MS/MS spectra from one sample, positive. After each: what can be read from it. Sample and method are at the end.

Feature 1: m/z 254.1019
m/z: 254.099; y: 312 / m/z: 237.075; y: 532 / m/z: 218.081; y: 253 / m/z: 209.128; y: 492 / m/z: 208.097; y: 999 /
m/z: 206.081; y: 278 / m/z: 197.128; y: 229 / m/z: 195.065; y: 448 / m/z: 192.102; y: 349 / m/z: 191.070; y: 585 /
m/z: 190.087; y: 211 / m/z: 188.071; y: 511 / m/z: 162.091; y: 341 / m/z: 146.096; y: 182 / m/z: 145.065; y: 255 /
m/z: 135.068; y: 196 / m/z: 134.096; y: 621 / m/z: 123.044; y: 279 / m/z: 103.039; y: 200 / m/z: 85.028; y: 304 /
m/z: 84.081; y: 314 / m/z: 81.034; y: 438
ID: The ion is C12H16NO5+. Likely class: Carboxylic acids and derivatives. RT 0.9 min.
Assigned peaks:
254.099 = C12H16NO5+ precursor
237.075 = C12H13O5+ loss of NH3
218.081 = C12H12NO3+ loss of 2 H2O
208.097 = C11H14NO3+ loss of CH2O2
206.081 = C11H12NO3+ loss of CH4O2
195.065 = C10H11O4+ loss of C2H5NO
192.102 = C11H14NO2+ loss of CH2O3
191.070 = C11H11O3+ loss of CH5NO2
190.087 = C11H12NO2+ loss of CH2O2 + H2O
188.071 = C11H10NO2+ loss of CH6O3
162.091 = C10H12NO+ loss of C2H4O4
146.096 = C10H12N+
145.065 = C10H9O+
135.068 = C8H9NO+•
134.096 = C9H12N+
123.044 = C7H7O2+
103.039 = C4H7O3+
85.028 = C4H5O2+
84.081 = C5H10N+
81.034 = C5H5O+

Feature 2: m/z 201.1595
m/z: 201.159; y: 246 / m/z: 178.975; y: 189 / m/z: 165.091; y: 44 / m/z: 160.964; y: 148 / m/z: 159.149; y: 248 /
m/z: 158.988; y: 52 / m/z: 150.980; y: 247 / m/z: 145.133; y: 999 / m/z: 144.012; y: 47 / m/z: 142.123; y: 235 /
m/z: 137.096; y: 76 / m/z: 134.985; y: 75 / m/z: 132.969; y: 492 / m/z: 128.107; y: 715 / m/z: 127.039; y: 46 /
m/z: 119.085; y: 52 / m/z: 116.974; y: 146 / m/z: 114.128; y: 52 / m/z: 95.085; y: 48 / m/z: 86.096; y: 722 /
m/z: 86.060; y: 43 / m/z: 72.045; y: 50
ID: Likely formula C10H20N2O2 ([M+H]+, ion C10H21N2O2+). Likely class: Carboxylic acids and derivatives. RT 1.2 min.
Assigned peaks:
201.159 = C10H21N2O2+ precursor
159.149 = C8H19N2O+ loss of C2H2O
145.133 = C7H17N2O+ loss of C3H4O
142.123 = C8H16NO+ loss of C2H5NO
137.096 = C9H13O+ loss of CH8N2O
128.107 = C7H14NO+ loss of C3H7NO
119.085 = C9H11+ loss of CH10N2O2
114.128 = C7H16N+ loss of C3H5NO2
95.085 = C7H11+
86.096 = C5H12N+
86.060 = C4H8NO+
72.045 = C3H6NO+

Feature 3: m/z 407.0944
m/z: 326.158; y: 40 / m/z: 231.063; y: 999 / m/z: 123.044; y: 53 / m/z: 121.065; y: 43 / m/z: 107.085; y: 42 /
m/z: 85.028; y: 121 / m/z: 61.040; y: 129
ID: The ion is C17H20NaO10+. Another ion of the same compound would help confirm this. RT 1.0 min.
Assigned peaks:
231.063 = C11H12NaO4+
123.044 = C7H7O2+
121.065 = C8H9O+
107.085 = C8H11+
85.028 = C4H5O2+

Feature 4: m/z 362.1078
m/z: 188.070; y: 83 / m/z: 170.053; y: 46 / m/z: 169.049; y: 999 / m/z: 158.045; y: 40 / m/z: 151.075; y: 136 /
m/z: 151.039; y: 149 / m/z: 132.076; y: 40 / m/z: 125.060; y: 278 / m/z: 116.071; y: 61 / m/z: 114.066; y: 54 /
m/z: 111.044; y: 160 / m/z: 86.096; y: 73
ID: Likely formula C14H16O10 ([M+NH4]+, ion C14H20NO10+). RT 0.8 min.
Assigned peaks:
188.070 = C11H10NO2+
169.049 = C8H9O4+
158.045 = C6H8NO4+
151.075 = C9H11O2+
151.039 = C8H7O3+
125.060 = C7H9O2+
111.044 = C6H7O2+

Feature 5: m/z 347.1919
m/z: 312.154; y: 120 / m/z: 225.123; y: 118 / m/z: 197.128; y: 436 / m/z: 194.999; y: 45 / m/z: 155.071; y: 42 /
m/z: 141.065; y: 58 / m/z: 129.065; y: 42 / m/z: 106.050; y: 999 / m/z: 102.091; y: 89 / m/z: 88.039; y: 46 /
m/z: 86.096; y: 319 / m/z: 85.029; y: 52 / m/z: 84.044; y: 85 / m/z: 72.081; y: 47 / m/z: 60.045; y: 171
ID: Likely formula C14H23N3O6 ([M+NH4]+, ion C14H27N4O6+). RT 1.1 min.
Assigned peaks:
312.154 = C14H22N3O5+ loss of H2O + NH3
225.123 = C11H17N2O3+
197.128 = C10H17N2O2+
155.071 = C8H11O3+
141.065 = C6H9N2O2+
129.065 = C5H9N2O2+
106.050 = C3H8NO3+
102.091 = C5H12NO+
88.039 = C3H6NO2+
86.096 = C5H12N+
85.029 = C4H5O2+
84.044 = C4H6NO+
72.081 = C4H10N+
60.045 = C2H6NO+
Possible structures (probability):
Gln-Ile-Ser, CCC(C)C(NC(=O)C(N)CCC(N)=O)C(=O)NC(CO)C(=O)O as [M+H]+ 5%
Gln-Leu-Ser, CC(C)CC(NC(=O)C(N)CCC(N)=O)C(=O)NC(CO)C(=O)O as [M+H]+ 5%
CC(C)CC(NC(=O)C1CCC(=O)N1)C(=O)NC(CO)C(=O)O as [M+NH4]+ (in silico) 4%
other 86%

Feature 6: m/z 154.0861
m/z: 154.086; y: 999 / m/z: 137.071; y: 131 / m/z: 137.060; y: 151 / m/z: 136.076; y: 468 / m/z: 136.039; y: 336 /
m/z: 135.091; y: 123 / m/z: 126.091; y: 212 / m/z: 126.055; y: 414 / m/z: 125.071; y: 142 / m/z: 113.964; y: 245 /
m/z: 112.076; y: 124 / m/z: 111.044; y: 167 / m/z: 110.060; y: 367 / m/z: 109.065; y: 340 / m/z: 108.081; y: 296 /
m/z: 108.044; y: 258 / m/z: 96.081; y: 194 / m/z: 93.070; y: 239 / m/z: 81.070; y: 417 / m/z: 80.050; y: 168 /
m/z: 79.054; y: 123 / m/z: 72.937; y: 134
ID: Tentative composition C8H12NO2+. RT 1.0 min.
Assigned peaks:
154.086 = C8H12NO2+ precursor
137.060 = C8H9O2+ loss of NH3
136.076 = C8H10NO+ loss of H2O
126.091 = C7H12NO+ loss of CO
126.055 = C6H8NO2+ loss of C2H4
112.076 = C6H10NO+ loss of C2H2O
111.044 = C6H7O2+ loss of C2H5N
110.060 = C6H8NO+ loss of C2H4O
109.065 = C7H9O+ loss of CH3NO
108.081 = C7H10N+ loss of CH2O2
108.044 = C6H6NO+ loss of C2H6O
96.081 = C6H10N+ loss of C2H2O2
93.070 = C7H9+ loss of CH3NO2
81.070 = C6H9+ loss of C2H3NO2
80.050 = C5H6N+ loss of C3H6O2
79.054 = C6H7+ loss of C2H5NO2

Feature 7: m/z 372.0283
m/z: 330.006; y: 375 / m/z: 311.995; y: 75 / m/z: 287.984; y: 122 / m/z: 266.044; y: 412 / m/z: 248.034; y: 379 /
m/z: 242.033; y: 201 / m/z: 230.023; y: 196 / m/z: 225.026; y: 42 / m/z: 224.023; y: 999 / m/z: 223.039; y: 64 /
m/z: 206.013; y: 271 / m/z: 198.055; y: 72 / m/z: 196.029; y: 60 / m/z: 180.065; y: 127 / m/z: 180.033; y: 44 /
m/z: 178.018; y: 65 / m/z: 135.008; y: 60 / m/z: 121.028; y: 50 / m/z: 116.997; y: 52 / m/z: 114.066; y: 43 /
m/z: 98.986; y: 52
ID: Unknown. RT 1.0 min.

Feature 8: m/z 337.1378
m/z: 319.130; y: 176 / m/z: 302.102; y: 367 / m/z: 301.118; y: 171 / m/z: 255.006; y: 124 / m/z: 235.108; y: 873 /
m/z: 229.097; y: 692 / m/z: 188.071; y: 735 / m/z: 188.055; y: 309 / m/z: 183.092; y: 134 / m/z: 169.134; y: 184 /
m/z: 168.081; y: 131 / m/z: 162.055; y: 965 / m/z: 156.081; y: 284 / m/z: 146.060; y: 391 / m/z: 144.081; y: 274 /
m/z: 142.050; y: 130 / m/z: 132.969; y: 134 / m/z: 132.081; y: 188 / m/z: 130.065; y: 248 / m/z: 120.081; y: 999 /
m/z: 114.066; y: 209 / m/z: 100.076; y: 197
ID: Likely formula C16H20N2O6 ([M+H]+, ion C16H21N2O6+). RT 0.9 min.
Assigned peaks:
319.130 = C16H19N2O5+ loss of H2O
302.102 = C16H16NO5+ loss of H2O + NH3
301.118 = C16H17N2O4+ loss of 2 H2O
235.108 = C12H15N2O3+
229.097 = C13H13N2O2+
188.071 = C11H10NO2+
188.055 = C7H10NO5+
183.092 = C12H11N2+
169.134 = C9H17N2O+
168.081 = C12H10N+
162.055 = C9H8NO2+
156.081 = C11H10N+
146.060 = C9H8NO+
144.081 = C10H10N+
142.050 = C6H8NO3+
132.081 = C9H10N+
130.065 = C9H8N+
120.081 = C8H10N+
100.076 = C5H10NO+

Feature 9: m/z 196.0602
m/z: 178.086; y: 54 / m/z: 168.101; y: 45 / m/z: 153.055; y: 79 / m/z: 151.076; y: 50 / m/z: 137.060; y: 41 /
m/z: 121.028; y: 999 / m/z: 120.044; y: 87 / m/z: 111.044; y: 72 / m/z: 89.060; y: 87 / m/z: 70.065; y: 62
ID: The ion is C9H10NO4+. RT 1.1 min.
Assigned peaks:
153.055 = C8H9O3+ loss of HNCO
137.060 = C8H9O2+ loss of CHNO2
121.028 = C7H5O2+ loss of C2H5NO2
120.044 = C7H6NO+ loss of C2H4O3
111.044 = C6H7O2+ loss of C3H3NO2

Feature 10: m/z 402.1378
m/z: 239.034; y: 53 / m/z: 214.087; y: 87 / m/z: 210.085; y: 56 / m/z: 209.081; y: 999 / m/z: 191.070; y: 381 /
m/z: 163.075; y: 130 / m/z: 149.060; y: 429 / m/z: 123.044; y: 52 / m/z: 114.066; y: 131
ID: Likely formula C17H20O10 ([M+NH4]+, ion C17H24NO10+). RT 1.0 min.
Assigned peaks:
214.087 = C13H12NO2+
209.081 = C11H13O4+
191.070 = C11H11O3+
163.075 = C10H11O2+
149.060 = C9H9O2+
123.044 = C7H7O2+
Possible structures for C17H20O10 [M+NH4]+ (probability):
O=C1CCC(Cc2ccc(O)c(OC3OC(C(=O)O)C(O)C(O)C3O)c2)O1 18%
O=C1CCC(Cc2ccc(OC3OC(C(=O)O)C(O)C(O)C3O)c(O)c2)O1 10%
other 72%

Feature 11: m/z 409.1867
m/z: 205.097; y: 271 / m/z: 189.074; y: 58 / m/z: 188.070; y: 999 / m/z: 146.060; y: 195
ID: The ion is C22H25N4O4+. Likely class: Indoles and derivatives. RT 0.9 min.
Assigned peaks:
205.097 = C11H13N2O2+
188.070 = C11H10NO2+
146.060 = C9H8NO+
Possible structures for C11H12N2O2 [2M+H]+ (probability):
Tryptophan, NC(Cc1c[nH]c2ccccc12)C(=O)O 30%
other 70%

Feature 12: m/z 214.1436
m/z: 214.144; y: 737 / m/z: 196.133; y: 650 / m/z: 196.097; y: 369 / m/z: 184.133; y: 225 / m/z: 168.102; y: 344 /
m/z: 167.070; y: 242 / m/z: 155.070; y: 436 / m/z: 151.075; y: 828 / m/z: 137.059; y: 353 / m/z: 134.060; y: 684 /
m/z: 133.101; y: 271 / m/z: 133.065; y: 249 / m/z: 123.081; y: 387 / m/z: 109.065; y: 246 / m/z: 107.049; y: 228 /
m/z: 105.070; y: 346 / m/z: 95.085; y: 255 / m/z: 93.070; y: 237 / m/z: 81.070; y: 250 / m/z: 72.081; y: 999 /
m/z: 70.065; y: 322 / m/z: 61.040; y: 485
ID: The ion is C11H20NO3+. RT 1.1 min.
Assigned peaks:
214.144 = C11H20NO3+ precursor
196.133 = C11H18NO2+ loss of H2O
184.133 = C10H18NO2+ loss of CH2O
168.102 = C9H14NO2+ loss of C2H6O
155.070 = C8H11O3+ loss of C3H9N
151.075 = C9H11O2+ loss of C2H9NO
137.059 = C8H9O2+ loss of C3H11NO
134.060 = C8H8NO+ loss of C3H12O2
133.101 = C10H13+ loss of CH7NO3
133.065 = C9H9O+ loss of C2H11NO2
123.081 = C8H11O+ loss of C3H9NO2
109.065 = C7H9O+
107.049 = C7H7O+
105.070 = C8H9+
95.085 = C7H11+
93.070 = C7H9+
81.070 = C6H9+
72.081 = C4H10N+
70.065 = C4H8N+

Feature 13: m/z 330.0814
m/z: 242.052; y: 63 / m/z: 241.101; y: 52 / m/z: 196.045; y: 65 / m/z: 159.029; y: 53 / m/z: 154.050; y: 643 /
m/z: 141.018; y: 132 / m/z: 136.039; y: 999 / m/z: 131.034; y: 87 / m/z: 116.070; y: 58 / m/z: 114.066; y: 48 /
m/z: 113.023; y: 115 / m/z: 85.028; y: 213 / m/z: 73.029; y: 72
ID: Likely formula C13H15NO9 ([M+H]+, ion C13H16NO9+). Likely class: Organooxygen compounds. RT 0.9 min.
Assigned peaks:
242.052 = C6H12NO9+ loss of C7H4
196.045 = C5H10NO7+
159.029 = C6H7O5+
154.050 = C7H8NO3+
141.018 = C6H5O4+
136.039 = C7H6NO2+
131.034 = C5H7O4+
116.070 = C5H10NO2+
113.023 = C5H5O3+
85.028 = C4H5O2+
73.029 = C3H5O2+

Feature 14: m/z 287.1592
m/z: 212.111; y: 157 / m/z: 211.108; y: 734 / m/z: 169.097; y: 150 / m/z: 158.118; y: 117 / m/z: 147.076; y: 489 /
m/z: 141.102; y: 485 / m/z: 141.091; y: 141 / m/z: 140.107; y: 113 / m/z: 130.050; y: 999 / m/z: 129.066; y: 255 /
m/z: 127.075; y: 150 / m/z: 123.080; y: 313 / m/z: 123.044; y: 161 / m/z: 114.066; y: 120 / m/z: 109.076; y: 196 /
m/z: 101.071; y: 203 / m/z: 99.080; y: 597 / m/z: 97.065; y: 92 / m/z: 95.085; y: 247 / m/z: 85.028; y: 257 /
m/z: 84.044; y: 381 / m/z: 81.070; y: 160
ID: Likely formula C13H22N2O5 ([M+H]+, ion C13H23N2O5+). Likely class: Carboxylic acids and derivatives. RT 0.8 min.
Assigned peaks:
211.108 = C10H15N2O3+ loss of C3H8O2
169.097 = C8H13N2O2+
158.118 = C8H16NO2+
147.076 = C5H11N2O3+
141.102 = C7H13N2O+
141.091 = C8H13O2+
140.107 = C8H14NO+
130.050 = C5H8NO3+
129.066 = C5H9N2O2+
127.075 = C7H11O2+
123.080 = C8H11O+
123.044 = C7H7O2+
109.076 = C6H9N2+
101.071 = C4H9N2O+
99.080 = C6H11O+
97.065 = C6H9O+
95.085 = C7H11+
85.028 = C4H5O2+
84.044 = C4H6NO+
81.070 = C6H9+

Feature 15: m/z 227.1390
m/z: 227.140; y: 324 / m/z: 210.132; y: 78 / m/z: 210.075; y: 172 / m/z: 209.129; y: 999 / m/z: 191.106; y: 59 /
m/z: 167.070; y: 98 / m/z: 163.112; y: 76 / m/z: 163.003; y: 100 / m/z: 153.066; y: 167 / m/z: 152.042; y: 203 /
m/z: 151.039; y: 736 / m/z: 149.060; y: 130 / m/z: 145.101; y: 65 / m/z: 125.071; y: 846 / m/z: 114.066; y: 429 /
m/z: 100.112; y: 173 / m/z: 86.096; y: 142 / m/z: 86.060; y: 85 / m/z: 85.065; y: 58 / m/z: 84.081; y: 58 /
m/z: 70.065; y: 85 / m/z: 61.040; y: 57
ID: Likely formula C11H18N2O3 ([M+H]+, ion C11H19N2O3+). RT 1.2 min.
Assigned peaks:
227.140 = C11H19N2O3+ precursor
209.129 = C11H17N2O2+ loss of H2O
167.070 = C9H11O3+ loss of C2H8N2
153.066 = C7H9N2O2+ loss of C4H10O
149.060 = C9H9O2+ loss of C2H10N2O
125.071 = C6H9N2O+
100.112 = C6H14N+
86.096 = C5H12N+
86.060 = C4H8NO+
85.065 = C5H9O+
84.081 = C5H10N+
70.065 = C4H8N+
Possible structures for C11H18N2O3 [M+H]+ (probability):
cyclo(2-Hydroxy-Pro-Leu), CC(C)CC1NC(=O)C2(O)CCCN2C1=O 7%
Cyclo-(L-Pro-4-OH-Leu), CC(C)(O)CC1NC(=O)C2CCCN2C1=O 6%
other 87%

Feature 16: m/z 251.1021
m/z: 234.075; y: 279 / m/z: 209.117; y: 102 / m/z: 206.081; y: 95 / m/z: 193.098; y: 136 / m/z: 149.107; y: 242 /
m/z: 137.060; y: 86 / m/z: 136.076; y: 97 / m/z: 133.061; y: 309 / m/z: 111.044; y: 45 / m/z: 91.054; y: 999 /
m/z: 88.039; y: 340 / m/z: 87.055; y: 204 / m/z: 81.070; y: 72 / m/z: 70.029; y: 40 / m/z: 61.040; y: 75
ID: Likely formula C12H14N2O4 ([M+H]+, ion C12H15N2O4+). Likely class: Carboxylic acids and derivatives. RT 1.2 min.
Assigned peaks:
234.075 = C12H12NO4+ loss of NH3
206.081 = C11H12NO3+ loss of CH3NO
193.098 = C10H13N2O2+ loss of C2H2O2
149.107 = C9H13N2+
137.060 = C8H9O2+
136.076 = C8H10NO+
133.061 = C4H9N2O3+
111.044 = C6H7O2+
91.054 = C7H7+
88.039 = C3H6NO2+
87.055 = C3H7N2O+
81.070 = C6H9+
70.029 = C3H4NO+
Possible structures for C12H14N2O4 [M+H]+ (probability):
4-amino-4-oxo-2-[(2-phenylacetyl)amino]butanoic acid, NC(=O)CC(NC(=O)Cc1ccccc1)C(=O)O 47%
2-amino-4-oxo-4-[(2-phenylacetyl)amino]butanoic acid, NC(CC(=O)NC(=O)Cc1ccccc1)C(=O)O 4%
other 49%

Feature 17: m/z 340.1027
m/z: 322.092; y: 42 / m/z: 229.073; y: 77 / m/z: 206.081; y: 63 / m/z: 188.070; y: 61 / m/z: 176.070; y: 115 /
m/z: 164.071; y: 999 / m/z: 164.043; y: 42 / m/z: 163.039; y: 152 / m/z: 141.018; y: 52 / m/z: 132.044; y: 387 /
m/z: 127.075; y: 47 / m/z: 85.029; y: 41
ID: Likely formula C15H17NO8 ([M+H]+, ion C15H18NO8+). RT 1.2 min.
Assigned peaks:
322.092 = C15H16NO7+ loss of H2O
206.081 = C11H12NO3+
188.070 = C11H10NO2+
176.070 = C10H10NO2+
164.071 = C9H10NO2+
163.039 = C9H7O3+
141.018 = C6H5O4+
132.044 = C8H6NO+
127.075 = C7H11O2+
85.029 = C4H5O2+

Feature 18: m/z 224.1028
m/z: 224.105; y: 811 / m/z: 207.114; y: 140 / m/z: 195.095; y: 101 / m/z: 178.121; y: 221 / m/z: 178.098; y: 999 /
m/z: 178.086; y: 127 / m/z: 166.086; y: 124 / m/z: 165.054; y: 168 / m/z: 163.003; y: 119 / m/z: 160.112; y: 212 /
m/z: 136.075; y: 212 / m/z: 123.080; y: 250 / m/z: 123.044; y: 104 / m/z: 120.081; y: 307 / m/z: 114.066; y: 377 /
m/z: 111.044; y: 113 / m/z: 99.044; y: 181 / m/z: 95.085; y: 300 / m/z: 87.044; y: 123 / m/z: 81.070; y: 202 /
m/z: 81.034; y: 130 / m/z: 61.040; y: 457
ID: No confident match or formula. RT 0.8 min.

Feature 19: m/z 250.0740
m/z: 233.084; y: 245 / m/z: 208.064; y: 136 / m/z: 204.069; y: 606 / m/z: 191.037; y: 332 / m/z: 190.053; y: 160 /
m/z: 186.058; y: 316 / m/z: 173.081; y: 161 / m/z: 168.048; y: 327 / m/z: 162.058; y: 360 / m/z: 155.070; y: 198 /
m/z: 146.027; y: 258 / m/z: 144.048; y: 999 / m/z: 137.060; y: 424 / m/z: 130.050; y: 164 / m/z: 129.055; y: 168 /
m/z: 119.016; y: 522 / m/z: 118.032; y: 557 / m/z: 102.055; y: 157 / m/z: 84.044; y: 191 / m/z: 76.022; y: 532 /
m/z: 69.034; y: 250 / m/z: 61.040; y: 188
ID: Likely formula C9H15NO5S ([M+H]+, ion C9H16NO5S+). Likely class: Carboxylic acids and derivatives. RT 1.0 min.
Assigned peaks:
208.064 = C7H14NO4S+ loss of C2H2O
204.069 = C8H14NO3S+ loss of CH2O2
191.037 = C7H11O4S+ loss of C2H5NO
190.053 = C7H12NO3S+ loss of C2H4O2
186.058 = C8H12NO2S+ loss of CH2O2 + H2O
173.081 = C8H13O4+ loss of CH3NOS
168.048 = C8H10NOS+ loss of CH6O4
162.058 = C6H12NO2S+ loss of C3H4O3
155.070 = C8H11O3+ loss of CH5NO2S
146.027 = C5H8NO2S+
144.048 = C6H10NOS+
137.060 = C8H9O2+
130.050 = C5H8NO3+
129.055 = C6H9O3+
119.016 = C4H7O2S+
118.032 = C4H8NOS+
102.055 = C4H8NO2+
84.044 = C4H6NO+
76.022 = C2H6NS+
69.034 = C4H5O+
Possible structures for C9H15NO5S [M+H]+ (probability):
CC(=O)NC(CSCC(C)C(=O)O)C(=O)O 35%
3-[(2R)-2-acetamido-2-carboxyethyl]sulfanylbutanoic acid, CC(=O)NC(CSC(C)CC(=O)O)C(=O)O 26%
other 39%

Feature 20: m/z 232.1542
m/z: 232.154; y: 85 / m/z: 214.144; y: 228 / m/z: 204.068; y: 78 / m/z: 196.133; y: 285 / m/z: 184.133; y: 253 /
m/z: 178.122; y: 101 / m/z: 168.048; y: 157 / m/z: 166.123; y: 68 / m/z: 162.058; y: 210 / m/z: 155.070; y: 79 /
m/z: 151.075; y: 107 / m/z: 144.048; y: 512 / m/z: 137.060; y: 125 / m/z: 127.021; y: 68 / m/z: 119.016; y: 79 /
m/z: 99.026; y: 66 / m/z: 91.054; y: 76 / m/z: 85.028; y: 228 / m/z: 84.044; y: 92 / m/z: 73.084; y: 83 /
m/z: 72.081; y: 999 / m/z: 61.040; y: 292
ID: The ion is C11H22NO4+. RT 1.1 min.
Assigned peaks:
232.154 = C11H22NO4+ precursor
214.144 = C11H20NO3+ loss of H2O
196.133 = C11H18NO2+ loss of 2 H2O
184.133 = C10H18NO2+ loss of CH4O2
178.122 = C11H16NO+ loss of 3 H2O
166.123 = C10H16NO+ loss of CH6O3
155.070 = C8H11O3+ loss of C3H11NO
151.075 = C9H11O2+ loss of C2H11NO2
137.060 = C8H9O2+ loss of C3H13NO2
91.054 = C7H7+
85.028 = C4H5O2+
84.044 = C4H6NO+
72.081 = C4H10N+

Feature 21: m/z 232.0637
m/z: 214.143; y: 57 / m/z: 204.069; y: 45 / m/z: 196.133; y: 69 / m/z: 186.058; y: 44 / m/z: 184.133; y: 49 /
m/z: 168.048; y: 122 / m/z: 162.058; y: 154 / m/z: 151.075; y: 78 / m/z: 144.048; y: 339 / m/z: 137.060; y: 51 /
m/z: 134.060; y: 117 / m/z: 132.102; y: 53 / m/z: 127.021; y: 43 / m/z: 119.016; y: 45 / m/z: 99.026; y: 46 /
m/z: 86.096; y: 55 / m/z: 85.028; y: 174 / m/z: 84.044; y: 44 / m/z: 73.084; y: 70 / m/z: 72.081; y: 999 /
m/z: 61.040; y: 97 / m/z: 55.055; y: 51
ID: The ion is C9H14NO4S+. RT 1.1 min.
Assigned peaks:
204.069 = C8H14NO3S+ loss of CO
186.058 = C8H12NO2S+ loss of CH2O2
168.048 = C8H10NOS+ loss of CH2O2 + H2O
162.058 = C6H12NO2S+ loss of C3H2O2
151.075 = C9H11O2+ loss of H3NO2S
144.048 = C6H10NOS+ loss of C3H4O3
137.060 = C8H9O2+ loss of CH5NO2S
134.060 = C8H8NO+ loss of CH6O3S
132.102 = C6H14NO2+ loss of C3O2S
127.021 = C6H7OS+
119.016 = C4H7O2S+
99.026 = C5H7S+
86.096 = C5H12N+
85.028 = C4H5O2+
84.044 = C4H6NO+
72.081 = C4H10N+
55.055 = C4H7+
Possible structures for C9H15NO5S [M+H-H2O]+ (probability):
CC(=O)NC(CSCC(C)C(=O)O)C(=O)O 7%
CC(=O)NC(CSCCCC(=O)O)C(=O)O (in silico) 3%
other 90%

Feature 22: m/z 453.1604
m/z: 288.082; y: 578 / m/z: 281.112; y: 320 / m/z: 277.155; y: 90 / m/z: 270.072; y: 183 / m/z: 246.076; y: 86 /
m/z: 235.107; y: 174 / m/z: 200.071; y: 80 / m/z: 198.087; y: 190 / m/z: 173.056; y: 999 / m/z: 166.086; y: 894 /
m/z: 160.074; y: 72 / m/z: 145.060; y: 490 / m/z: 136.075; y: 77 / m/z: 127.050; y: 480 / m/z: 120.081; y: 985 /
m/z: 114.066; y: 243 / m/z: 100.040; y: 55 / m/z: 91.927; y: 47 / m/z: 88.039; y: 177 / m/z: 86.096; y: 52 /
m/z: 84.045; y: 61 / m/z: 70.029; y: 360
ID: Likely formula C19H24N4O9 ([M+H]+, ion C19H25N4O9+). RT 1.1 min.
Assigned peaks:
288.082 = C10H14N3O7+
281.112 = C13H17N2O5+
277.155 = C15H21N2O3+
270.072 = C10H12N3O6+
246.076 = C13H12NO4+
235.107 = C12H15N2O3+
200.071 = C12H10NO2+
198.087 = C8H12N3O3+
173.056 = C6H9N2O4+
166.086 = C9H12NO2+
145.060 = C5H9N2O3+
136.075 = C8H10NO+
127.050 = C5H7N2O2+
120.081 = C8H10N+
114.066 = C4H8N3O+
100.040 = C4H6NO2+
88.039 = C3H6NO2+
86.096 = C5H12N+
84.045 = C4H6NO+
70.029 = C3H4NO+
Possible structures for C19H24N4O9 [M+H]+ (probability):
NCC(=O)NC(CC(=O)O)C(=O)NC(CC(=O)O)C(=O)NC(Cc1ccccc1)C(=O)O (in silico) 7%
NC(CC(=O)O)C(=O)NCC(=O)NC(CC(=O)O)C(=O)NC(Cc1ccccc1)C(=O)O (in silico) 4%
other 89%

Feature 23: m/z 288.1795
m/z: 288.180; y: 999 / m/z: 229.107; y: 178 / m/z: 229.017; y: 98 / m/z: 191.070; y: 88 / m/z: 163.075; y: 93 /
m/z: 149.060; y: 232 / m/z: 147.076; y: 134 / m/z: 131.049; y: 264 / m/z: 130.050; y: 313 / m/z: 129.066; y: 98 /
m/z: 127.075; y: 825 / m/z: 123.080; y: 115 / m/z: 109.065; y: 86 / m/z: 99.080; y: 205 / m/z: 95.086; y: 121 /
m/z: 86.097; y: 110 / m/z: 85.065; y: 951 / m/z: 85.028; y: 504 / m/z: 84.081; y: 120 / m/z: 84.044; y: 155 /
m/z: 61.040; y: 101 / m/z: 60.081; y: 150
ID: Level 3: CAR 7:1;O | C14H25NO5 | [M+H]+. The places of the oxygens and of any double bond are not determined. RT 1.1 min.
Assigned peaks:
288.180 = C14H26NO5+ precursor
229.107 = C11H17O5+ loss of C3H9N
149.060 = C9H9O2+
131.049 = C9H7O+
130.050 = C5H8NO3+
127.075 = C7H11O2+
123.080 = C8H11O+
109.065 = C7H9O+
99.080 = C6H11O+
95.086 = C7H11+
86.097 = C5H12N+
85.065 = C5H9O+
85.028 = C4H5O2+
84.081 = C5H10N+
84.044 = C4H6NO+
60.081 = C3H10N+

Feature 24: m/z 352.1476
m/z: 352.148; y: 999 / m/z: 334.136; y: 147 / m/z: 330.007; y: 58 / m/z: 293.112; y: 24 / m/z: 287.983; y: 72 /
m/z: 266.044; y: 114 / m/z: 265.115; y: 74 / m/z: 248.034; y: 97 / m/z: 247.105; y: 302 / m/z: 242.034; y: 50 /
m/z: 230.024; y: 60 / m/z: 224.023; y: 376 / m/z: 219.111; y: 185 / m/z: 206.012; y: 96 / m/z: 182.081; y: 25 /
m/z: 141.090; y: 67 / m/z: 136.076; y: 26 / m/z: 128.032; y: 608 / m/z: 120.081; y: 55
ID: Likely formula C14H23N3O6 ([M+Na]+, ion C14H23N3NaO6+). RT 1.1 min.
Assigned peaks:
352.148 = C14H23N3NaO6+ precursor
334.136 = C14H21N3NaO5+ loss of H2O
265.115 = C11H18N2NaO4+ loss of C3H5NO2
247.105 = C11H16N2NaO3+
219.111 = C10H16N2NaO2+
182.081 = C9H12NO3+
141.090 = C8H13O2+
136.076 = C8H10NO+
128.032 = C3H7NNaO3+
120.081 = C8H10N+

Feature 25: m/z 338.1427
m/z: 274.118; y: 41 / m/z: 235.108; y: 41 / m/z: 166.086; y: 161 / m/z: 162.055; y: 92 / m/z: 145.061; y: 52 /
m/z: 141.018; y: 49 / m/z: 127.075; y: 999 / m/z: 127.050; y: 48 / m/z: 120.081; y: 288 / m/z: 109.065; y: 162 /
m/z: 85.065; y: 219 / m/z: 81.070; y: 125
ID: The ion is C13H24NO9+. RT 1.0 min.
Assigned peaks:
166.086 = C9H12NO2+
162.055 = C9H8NO2+
141.018 = C6H5O4+
127.075 = C7H11O2+
109.065 = C7H9O+
85.065 = C5H9O+
81.070 = C6H9+

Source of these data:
Source: Homo sapiens
MS platform: Q Exactive
Sample: method: C18 RP-UHPLC, positive mode, Q Exactive; clinical group: type 1 diabetes, overweight; material: urine
Data set: IIN - Seed Urine Data
